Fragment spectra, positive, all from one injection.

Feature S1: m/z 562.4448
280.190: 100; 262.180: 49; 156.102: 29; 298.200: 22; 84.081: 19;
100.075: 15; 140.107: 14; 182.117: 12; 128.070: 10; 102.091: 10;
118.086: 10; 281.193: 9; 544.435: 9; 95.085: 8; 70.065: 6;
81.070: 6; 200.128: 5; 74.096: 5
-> The ion is C34H60NO5+. (p = 0.95). RT = 566 s.
Peak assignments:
544.435 C34H58NO4+ loss of H2O
298.200 C16H28NO4+
280.190 C16H26NO3+
262.180 C16H24NO2+
200.128 C10H18NO3+
182.117 C10H16NO2+
156.102 C8H14NO2+
140.107 C8H14NO+
128.070 C6H10NO2+
118.086 C5H12NO2+
102.091 C5H12NO+
100.075 C5H10NO+
95.085 C7H11+
84.081 C5H10N+
81.070 C6H9+
74.096 C4H12N+
70.065 C4H8N+

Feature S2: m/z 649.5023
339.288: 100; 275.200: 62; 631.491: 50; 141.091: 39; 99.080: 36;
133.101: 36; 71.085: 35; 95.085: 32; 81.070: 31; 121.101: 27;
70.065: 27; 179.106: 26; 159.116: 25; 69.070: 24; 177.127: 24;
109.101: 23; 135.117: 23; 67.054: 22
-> Formula C39H68O7 ([M+H]+), rings plus double bonds: 6. No structure assigned. RT = 567 s.
Peak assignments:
631.491 C39H67O6+ loss of H2O
339.288 C21H39O3+
275.200 C18H27O2+
179.106 C11H15O2+
177.127 C12H17O+
159.116 C12H15+
141.091 C8H13O2+
135.117 C10H15+
133.101 C10H13+
121.101 C9H13+
109.101 C8H13+
99.080 C6H11O+
95.085 C7H11+
81.070 C6H9+
71.085 C5H11+
69.070 C5H9+
67.054 C5H7+

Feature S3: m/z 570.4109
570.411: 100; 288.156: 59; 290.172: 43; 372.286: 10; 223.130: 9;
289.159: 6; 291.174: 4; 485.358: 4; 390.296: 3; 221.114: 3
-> The ion is C33H57NNaO5+. This ion alone may not settle the call. (p = 0.95). RT = 567 s.
Peak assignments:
570.411 C33H57NNaO5+ precursor
485.358 C29H50NaO4+ loss of C4H7NO
390.296 C22H41NNaO3+
372.286 C22H39NNaO2+
290.172 C15H25NNaO3+
288.156 C15H23NNaO3+
223.130 C11H20NaO3+
221.114 C11H18NaO3+

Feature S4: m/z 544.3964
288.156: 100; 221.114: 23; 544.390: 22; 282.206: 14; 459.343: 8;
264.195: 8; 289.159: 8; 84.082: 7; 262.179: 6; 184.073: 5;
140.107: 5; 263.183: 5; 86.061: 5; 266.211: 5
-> The ion is C31H55NNaO5+. This ion alone may not settle the call. (p = 0.93). RT = 570 s.
Peak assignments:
544.390 C31H55NNaO5+ precursor
459.343 C27H48NaO4+ loss of C4H7NO
288.156 C15H23NNaO3+
282.206 C16H28NO3+
266.211 C16H28NO2+
264.195 C16H26NO2+
262.179 C16H24NO2+
221.114 C11H18NaO3+
184.073 C10H11NNaO+
140.107 C8H14NO+

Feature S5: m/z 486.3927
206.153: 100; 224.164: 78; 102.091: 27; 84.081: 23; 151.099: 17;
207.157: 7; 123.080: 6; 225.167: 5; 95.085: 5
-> Tentative composition C31H52NO3+. This ion alone may not settle the call. (p = 0.75). RT = 573 s.
Peak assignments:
224.164 C13H22NO2+
206.153 C13H20NO+
151.099 C9H13NO+•
123.080 C8H11O+
102.091 C5H12NO+
95.085 C7H11+
84.081 C5H10N+

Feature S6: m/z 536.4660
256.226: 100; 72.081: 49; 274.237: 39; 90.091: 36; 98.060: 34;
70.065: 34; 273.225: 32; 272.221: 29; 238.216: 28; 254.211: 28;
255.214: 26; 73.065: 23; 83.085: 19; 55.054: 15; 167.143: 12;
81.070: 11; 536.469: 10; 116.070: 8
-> Likely formula C33H61NO4 ([M+H]+, ion C33H62NO4+). Class: Fatty Acyls. (p = 0.76). RT = 574 s.
Peak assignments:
536.469 C33H62NO4+ precursor
274.237 C15H32NO3+
272.221 C15H30NO3+
256.226 C15H30NO2+
254.211 C15H28NO2+
238.216 C15H28NO+
167.143 C11H19O+
116.070 C5H10NO2+
98.060 C5H8NO+
90.091 C4H12NO+
83.085 C6H11+
81.070 C6H9+
73.065 C4H9O+
72.081 C4H10N+
70.065 C4H8N+
55.054 C4H7+

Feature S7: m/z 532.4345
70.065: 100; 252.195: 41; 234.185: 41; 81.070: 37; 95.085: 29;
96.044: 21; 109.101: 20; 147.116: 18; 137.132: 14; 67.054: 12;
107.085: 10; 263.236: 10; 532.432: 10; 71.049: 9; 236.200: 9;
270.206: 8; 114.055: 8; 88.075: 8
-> The ion is C33H58NO4+. (p = 0.98). RT = 576 s.
Peak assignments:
532.432 C33H58NO4+ precursor
270.206 C15H28NO3+
263.236 C18H31O+
252.195 C15H26NO2+
236.200 C15H26NO+
234.185 C15H24NO+
147.116 C11H15+
137.132 C10H17+
114.055 C5H8NO2+
109.101 C8H13+
107.085 C8H11+
96.044 C5H6NO+
95.085 C7H11+
88.075 C4H10NO+
81.070 C6H9+
71.049 C4H7O+
70.065 C4H8N+
67.054 C5H7+

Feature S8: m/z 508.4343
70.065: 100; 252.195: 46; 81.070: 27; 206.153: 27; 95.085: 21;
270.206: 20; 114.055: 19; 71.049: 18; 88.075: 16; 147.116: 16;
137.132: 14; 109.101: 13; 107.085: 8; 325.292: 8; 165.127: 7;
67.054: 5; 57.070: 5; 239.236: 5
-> The ion is C31H58NO4+. (p = 0.98). RT = 578 s.
Peak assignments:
270.206 C15H28NO3+
252.195 C15H26NO2+
239.236 C16H31O+
206.153 C13H20NO+
165.127 C11H17O+
147.116 C11H15+
137.132 C10H17+
114.055 C5H8NO2+
109.101 C8H13+
107.085 C8H11+
95.085 C7H11+
88.075 C4H10NO+
81.070 C6H9+
71.049 C4H7O+
70.065 C4H8N+
67.054 C5H7+
57.070 C4H9+

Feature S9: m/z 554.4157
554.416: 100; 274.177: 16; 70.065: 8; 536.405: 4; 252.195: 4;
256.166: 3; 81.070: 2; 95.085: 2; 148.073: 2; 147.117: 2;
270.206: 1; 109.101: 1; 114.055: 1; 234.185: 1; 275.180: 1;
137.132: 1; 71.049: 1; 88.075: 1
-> The ion is C33H57NNaO4+. This ion alone may not settle the call. (p = 0.94). RT = 578 s.
Peak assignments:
554.416 C33H57NNaO4+ precursor
536.405 C33H55NNaO3+ loss of H2O
274.177 C15H25NNaO2+
270.206 C15H28NO3+
256.166 C15H23NNaO+
252.195 C15H26NO2+
234.185 C15H24NO+
148.073 C7H11NNaO+
147.117 C11H15+
137.132 C10H17+
114.055 C5H8NO2+
109.101 C8H13+
95.085 C7H11+
88.075 C4H10NO+
81.070 C6H9+
71.049 C4H7O+
70.065 C4H8N+

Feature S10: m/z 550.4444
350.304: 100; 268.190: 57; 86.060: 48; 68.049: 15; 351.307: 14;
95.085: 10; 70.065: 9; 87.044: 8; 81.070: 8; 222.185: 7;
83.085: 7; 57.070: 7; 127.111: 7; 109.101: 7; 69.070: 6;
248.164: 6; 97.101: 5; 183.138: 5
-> Tentative composition C33H60NO5+. This ion alone may not settle the call. (p = 0.72). RT = 581 s.
Peak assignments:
350.304 C22H40NO2+
268.190 C15H26NO3+
248.164 C15H22NO2+
222.185 C14H24NO+
183.138 C11H19O2+
127.111 C8H15O+
109.101 C8H13+
97.101 C7H13+
95.085 C7H11+
87.044 C4H7O2+
86.060 C4H8NO+
83.085 C6H11+
81.070 C6H9+
70.065 C4H8N+
69.070 C5H9+
68.049 C4H6N+
57.070 C4H9+

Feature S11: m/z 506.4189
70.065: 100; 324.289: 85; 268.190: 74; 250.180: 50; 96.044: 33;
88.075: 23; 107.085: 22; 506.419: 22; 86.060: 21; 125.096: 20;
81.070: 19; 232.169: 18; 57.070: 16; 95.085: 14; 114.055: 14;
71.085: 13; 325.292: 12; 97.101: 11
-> Tentative composition C31H56NO4+. (p = 0.63). RT = 581 s.
Peak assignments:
506.419 C31H56NO4+ precursor
324.289 C20H38NO2+
268.190 C15H26NO3+
250.180 C15H24NO2+
232.169 C15H22NO+
125.096 C8H13O+
114.055 C5H8NO2+
107.085 C8H11+
97.101 C7H13+
96.044 C5H6NO+
95.085 C7H11+
88.075 C4H10NO+
86.060 C4H8NO+
81.070 C6H9+
71.085 C5H11+
70.065 C4H8N+
57.070 C4H9+

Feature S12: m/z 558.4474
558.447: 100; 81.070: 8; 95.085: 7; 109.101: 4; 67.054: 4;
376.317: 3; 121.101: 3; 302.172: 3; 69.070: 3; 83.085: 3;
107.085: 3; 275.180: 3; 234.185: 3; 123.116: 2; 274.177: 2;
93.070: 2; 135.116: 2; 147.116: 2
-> The ion is C35H60NO4+. (p = 0.96). RT = 581 s.
Peak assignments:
558.447 C35H60NO4+ precursor
234.185 C15H24NO+
147.116 C11H15+
135.116 C10H15+
123.116 C9H15+
121.101 C9H13+
109.101 C8H13+
107.085 C8H11+
95.085 C7H11+
93.070 C7H9+
83.085 C6H11+
81.070 C6H9+
69.070 C5H9+
67.054 C5H7+

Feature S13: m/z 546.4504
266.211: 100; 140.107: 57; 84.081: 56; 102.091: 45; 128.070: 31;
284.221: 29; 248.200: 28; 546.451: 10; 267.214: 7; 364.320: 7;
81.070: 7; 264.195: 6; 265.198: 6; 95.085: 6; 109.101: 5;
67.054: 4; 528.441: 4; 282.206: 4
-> Likely formula C34H59NO4 ([M+H]+, ion C34H60NO4+). Class: Fatty Acyls. (p = 0.84). RT = 587 s.
Peak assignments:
546.451 C34H60NO4+ precursor
528.441 C34H58NO3+ loss of H2O
364.320 C23H42NO2+
284.221 C16H30NO3+
282.206 C16H28NO3+
266.211 C16H28NO2+
264.195 C16H26NO2+
248.200 C16H26NO+
140.107 C8H14NO+
128.070 C6H10NO2+
109.101 C8H13+
102.091 C5H12NO+
95.085 C7H11+
84.081 C5H10N+
81.070 C6H9+
67.054 C5H7+

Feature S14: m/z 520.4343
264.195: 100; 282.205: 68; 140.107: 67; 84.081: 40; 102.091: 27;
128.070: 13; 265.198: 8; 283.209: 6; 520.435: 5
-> The ion is best explained as C32H58NO4+. RT = 594 s.
Peak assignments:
520.435 C32H58NO4+ precursor
282.205 C16H28NO3+
264.195 C16H26NO2+

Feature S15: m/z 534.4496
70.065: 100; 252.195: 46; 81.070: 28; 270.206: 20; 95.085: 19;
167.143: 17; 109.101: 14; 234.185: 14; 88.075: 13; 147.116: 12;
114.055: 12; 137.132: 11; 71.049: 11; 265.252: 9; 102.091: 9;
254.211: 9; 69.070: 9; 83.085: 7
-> The ion is C33H60NO4+. (p = 0.98). RT = 597 s.
Peak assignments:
270.206 C15H28NO3+
265.252 C18H33O+
254.211 C15H28NO2+
252.195 C15H26NO2+
234.185 C15H24NO+
167.143 C11H19O+
147.116 C11H15+
137.132 C10H17+
114.055 C5H8NO2+
109.101 C8H13+
102.091 C5H12NO+
95.085 C7H11+
88.075 C4H10NO+
83.085 C6H11+
81.070 C6H9+
71.049 C4H7O+
70.065 C4H8N+
69.070 C5H9+

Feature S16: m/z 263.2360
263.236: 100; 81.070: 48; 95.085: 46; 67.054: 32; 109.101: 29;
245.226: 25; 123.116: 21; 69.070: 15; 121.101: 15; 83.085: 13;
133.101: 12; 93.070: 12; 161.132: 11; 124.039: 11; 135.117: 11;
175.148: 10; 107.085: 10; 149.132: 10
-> [M+H]+, C18H30O, CC(C)(C)c1cc(C(C)(C)C)c(O)c(C(C)(C)C)c1, 2,4,6-Tri-tert-butylphenol [level 2]. Belongs to Benzenoids / Benzene and substituted derivatives. RT = 604 s.
Peak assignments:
263.236 C18H31O+ precursor
245.226 C18H29+ loss of H2O
175.148 C13H19+ loss of C5H12O
161.132 C12H17+
149.132 C11H17+
135.117 C10H15+
133.101 C10H13+
123.116 C9H15+
121.101 C9H13+
109.101 C8H13+
107.085 C8H11+
95.085 C7H11+
93.070 C7H9+
83.085 C6H11+
81.070 C6H9+
69.070 C5H9+
67.054 C5H7+

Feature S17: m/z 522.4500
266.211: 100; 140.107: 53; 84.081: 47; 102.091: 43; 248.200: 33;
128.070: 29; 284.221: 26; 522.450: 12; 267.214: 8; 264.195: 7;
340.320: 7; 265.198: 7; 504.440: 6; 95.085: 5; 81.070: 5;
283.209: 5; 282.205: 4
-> Likely formula C32H59NO4 ([M+H]+, ion C32H60NO4+). (p = 0.95). RT = 604 s.
Peak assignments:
522.450 C32H60NO4+ precursor
504.440 C32H58NO3+ loss of H2O
340.320 C21H42NO2+
284.221 C16H30NO3+
282.205 C16H28NO3+
266.211 C16H28NO2+
264.195 C16H26NO2+
248.200 C16H26NO+
140.107 C8H14NO+
128.070 C6H10NO2+
102.091 C5H12NO+
95.085 C7H11+
84.081 C5H10N+
81.070 C6H9+

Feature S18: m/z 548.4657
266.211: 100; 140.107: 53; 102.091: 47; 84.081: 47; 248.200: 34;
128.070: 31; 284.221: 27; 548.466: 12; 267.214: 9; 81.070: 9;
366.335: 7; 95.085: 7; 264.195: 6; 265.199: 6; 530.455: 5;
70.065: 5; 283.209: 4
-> Likely formula C34H61NO4 ([M+H]+, ion C34H62NO4+). (p = 0.83). RT = 607 s.
Structure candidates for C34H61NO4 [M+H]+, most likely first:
CCCCCCCCC=CCCCCCCCC(=O)OCC1CCCN1C(=O)C(C)C(=O)CCCCCCC (in silico), p=11%
not listed, p=89%
Peak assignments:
548.466 C34H62NO4+ precursor
530.455 C34H60NO3+ loss of H2O
366.335 C23H44NO2+
284.221 C16H30NO3+
266.211 C16H28NO2+
264.195 C16H26NO2+
248.200 C16H26NO+
140.107 C8H14NO+
128.070 C6H10NO2+
102.091 C5H12NO+
95.085 C7H11+
84.081 C5H10N+
81.070 C6H9+
70.065 C4H8N+

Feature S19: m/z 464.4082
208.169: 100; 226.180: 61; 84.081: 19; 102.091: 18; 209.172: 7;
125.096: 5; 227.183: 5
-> The ion is C29H54NO3+. (p = 0.98). RT = 609 s.
Peak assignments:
226.180 C13H24NO2+
208.169 C13H22NO+
125.096 C8H13O+
102.091 C5H12NO+
84.081 C5H10N+

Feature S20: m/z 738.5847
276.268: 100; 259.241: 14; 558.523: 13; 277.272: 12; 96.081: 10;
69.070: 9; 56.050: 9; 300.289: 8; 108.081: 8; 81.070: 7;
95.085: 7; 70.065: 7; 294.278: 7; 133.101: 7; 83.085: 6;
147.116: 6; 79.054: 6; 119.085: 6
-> Likely formula C43H79NO8 ([M+H]+, ion C43H80NO8+). Class: Sphingolipids. (p = 0.93). RT = 613 s.
Peak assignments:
558.523 C37H68NO2+
300.289 C18H38NO2+
294.278 C19H36NO+
276.268 C19H34N+
259.241 C19H31+
147.116 C11H15+
133.101 C10H13+
119.085 C9H11+
108.081 C7H10N+
96.081 C6H10N+
95.085 C7H11+
83.085 C6H11+
81.070 C6H9+
79.054 C6H7+
70.065 C4H8N+
69.070 C5H9+
56.050 C3H6N+

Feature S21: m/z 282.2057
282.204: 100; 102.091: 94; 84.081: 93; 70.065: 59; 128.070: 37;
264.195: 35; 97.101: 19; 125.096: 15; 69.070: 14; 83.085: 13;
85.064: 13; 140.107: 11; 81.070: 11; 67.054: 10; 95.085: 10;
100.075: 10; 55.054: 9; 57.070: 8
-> C16H27NO3, [M+H]+: 1-[2-(hydroxymethyl)pyrrolidin-1-yl]-2-methyldec-8-ene-1,3-dione or an isomer (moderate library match). CC=CCCCCC(=O)C(C)C(=O)N1CCCC1CO. Compound class: Organoheterocyclic compounds / Pyrrolidines. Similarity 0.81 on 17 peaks. RT = 614 s.
Peak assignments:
282.204 C16H28NO3+ precursor
264.195 C16H26NO2+ loss of H2O
140.107 C8H14NO+
128.070 C6H10NO2+
125.096 C8H13O+
102.091 C5H12NO+
100.075 C5H10NO+
97.101 C7H13+
85.064 C5H9O+
84.081 C5H10N+
81.070 C6H9+
69.070 C5H9+
67.054 C5H7+
57.070 C4H9+
55.054 C4H7+

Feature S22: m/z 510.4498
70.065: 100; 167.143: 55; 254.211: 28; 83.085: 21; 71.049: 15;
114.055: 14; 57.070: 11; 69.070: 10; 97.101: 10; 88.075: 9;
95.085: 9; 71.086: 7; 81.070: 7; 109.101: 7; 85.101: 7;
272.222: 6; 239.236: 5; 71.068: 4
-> The ion is C31H60NO4+. (p = 0.93). RT = 617 s.
Peak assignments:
272.222 C15H30NO3+
254.211 C15H28NO2+
239.236 C16H31O+
167.143 C11H19O+
114.055 C5H8NO2+
109.101 C8H13+
97.101 C7H13+
95.085 C7H11+
88.075 C4H10NO+
85.101 C6H13+
83.085 C6H11+
81.070 C6H9+
71.086 C5H11+
71.049 C4H7O+
70.065 C4H8N+
69.070 C5H9+
57.070 C4H9+

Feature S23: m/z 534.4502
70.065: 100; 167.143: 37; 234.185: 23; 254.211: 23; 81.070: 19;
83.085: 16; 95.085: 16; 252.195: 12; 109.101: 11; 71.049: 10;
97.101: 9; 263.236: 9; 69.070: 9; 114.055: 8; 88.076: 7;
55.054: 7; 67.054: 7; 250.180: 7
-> The ion is C33H60NO4+. (p = 0.98). RT = 619 s.
Peak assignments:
263.236 C18H31O+
254.211 C15H28NO2+
252.195 C15H26NO2+
250.180 C15H24NO2+
234.185 C15H24NO+
167.143 C11H19O+
114.055 C5H8NO2+
109.101 C8H13+
97.101 C7H13+
95.085 C7H11+
88.076 C4H10NO+
83.085 C6H11+
81.070 C6H9+
71.049 C4H7O+
70.065 C4H8N+
69.070 C5H9+
67.054 C5H7+
55.054 C4H7+

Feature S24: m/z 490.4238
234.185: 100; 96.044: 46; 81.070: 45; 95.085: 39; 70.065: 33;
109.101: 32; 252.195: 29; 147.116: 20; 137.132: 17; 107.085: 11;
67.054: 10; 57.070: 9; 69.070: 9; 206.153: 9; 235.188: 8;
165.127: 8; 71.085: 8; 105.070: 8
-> The ion is C31H56NO3+. (p = 0.95). RT = 620 s.
Peak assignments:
252.195 C15H26NO2+
234.185 C15H24NO+
206.153 C13H20NO+
165.127 C11H17O+
147.116 C11H15+
137.132 C10H17+
109.101 C8H13+
107.085 C8H11+
105.070 C8H9+
96.044 C5H6NO+
95.085 C7H11+
81.070 C6H9+
71.085 C5H11+
70.065 C4H8N+
69.070 C5H9+
67.054 C5H7+
57.070 C4H9+

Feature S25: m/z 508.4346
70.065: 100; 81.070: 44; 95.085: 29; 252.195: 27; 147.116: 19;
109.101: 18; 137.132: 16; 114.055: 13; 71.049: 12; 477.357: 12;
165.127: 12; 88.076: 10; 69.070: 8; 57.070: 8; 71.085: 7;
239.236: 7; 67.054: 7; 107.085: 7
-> The ion is C31H58NO4+. (p = 0.98). RT = 625 s.
Peak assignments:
252.195 C15H26NO2+
239.236 C16H31O+
165.127 C11H17O+
147.116 C11H15+
137.132 C10H17+
114.055 C5H8NO2+
109.101 C8H13+
107.085 C8H11+
95.085 C7H11+
88.076 C4H10NO+
81.070 C6H9+
71.085 C5H11+
71.049 C4H7O+
70.065 C4H8N+
69.070 C5H9+
67.054 C5H7+
57.070 C4H9+

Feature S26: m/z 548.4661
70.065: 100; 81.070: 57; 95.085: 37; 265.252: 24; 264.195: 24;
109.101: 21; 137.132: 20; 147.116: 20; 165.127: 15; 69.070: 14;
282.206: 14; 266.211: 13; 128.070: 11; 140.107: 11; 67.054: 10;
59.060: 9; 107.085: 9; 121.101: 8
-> The ion is C34H62NO4+. (p = 0.95). RT = 628 s.
Peak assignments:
282.206 C16H28NO3+
266.211 C16H28NO2+
265.252 C18H33O+
264.195 C16H26NO2+
165.127 C11H17O+
147.116 C11H15+
140.107 C8H14NO+
137.132 C10H17+
128.070 C6H10NO2+
121.101 C9H13+
109.101 C8H13+
107.085 C8H11+
95.085 C7H11+
81.070 C6H9+
70.065 C4H8N+
69.070 C5H9+
67.054 C5H7+

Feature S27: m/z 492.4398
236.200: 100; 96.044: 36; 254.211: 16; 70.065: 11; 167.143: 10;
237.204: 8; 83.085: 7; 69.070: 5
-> The ion is C31H58NO3+. (p = 0.98). RT = 644 s.
Peak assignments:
254.211 C15H28NO2+
236.200 C15H26NO+
167.143 C11H19O+
96.044 C5H6NO+
83.085 C6H11+
70.065 C4H8N+
69.070 C5H9+

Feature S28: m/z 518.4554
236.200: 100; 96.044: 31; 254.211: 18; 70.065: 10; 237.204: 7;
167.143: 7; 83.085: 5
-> The ion is C33H60NO3+. Class: Fatty Acyls. (p = 0.98). RT = 650 s.
Peak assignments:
254.211 C15H28NO2+
236.200 C15H26NO+
167.143 C11H19O+
96.044 C5H6NO+
83.085 C6H11+
70.065 C4H8N+

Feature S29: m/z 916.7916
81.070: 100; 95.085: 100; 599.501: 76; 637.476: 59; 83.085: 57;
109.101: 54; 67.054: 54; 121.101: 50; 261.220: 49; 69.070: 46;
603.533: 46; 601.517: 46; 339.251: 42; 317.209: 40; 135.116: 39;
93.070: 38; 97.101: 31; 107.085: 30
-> The ion is C57H106NO7+. Class: Glycerolipids. (p = 0.91). RT = 715 s.
Peak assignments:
603.533 C39H71O4+
601.517 C39H69O4+
599.501 C39H67O4+
339.251 C20H35O4+
317.209 C20H29O3+
261.220 C18H29O+
135.116 C10H15+
121.101 C9H13+
109.101 C8H13+
107.085 C8H11+
97.101 C7H13+
95.085 C7H11+
93.070 C7H9+
83.085 C6H11+
81.070 C6H9+
69.070 C5H9+
67.054 C5H7+

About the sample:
Source given for the study: Alternaria
Instrument: Q Exactive
Study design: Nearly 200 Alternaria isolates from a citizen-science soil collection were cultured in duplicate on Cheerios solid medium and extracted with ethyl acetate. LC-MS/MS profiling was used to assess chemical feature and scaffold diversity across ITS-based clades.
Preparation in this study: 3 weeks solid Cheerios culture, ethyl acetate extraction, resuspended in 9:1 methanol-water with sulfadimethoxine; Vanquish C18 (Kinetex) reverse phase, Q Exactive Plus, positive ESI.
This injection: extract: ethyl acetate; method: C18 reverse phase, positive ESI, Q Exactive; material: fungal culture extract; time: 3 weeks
Project: Chemical and Genetic Fungal Diversity
Accession: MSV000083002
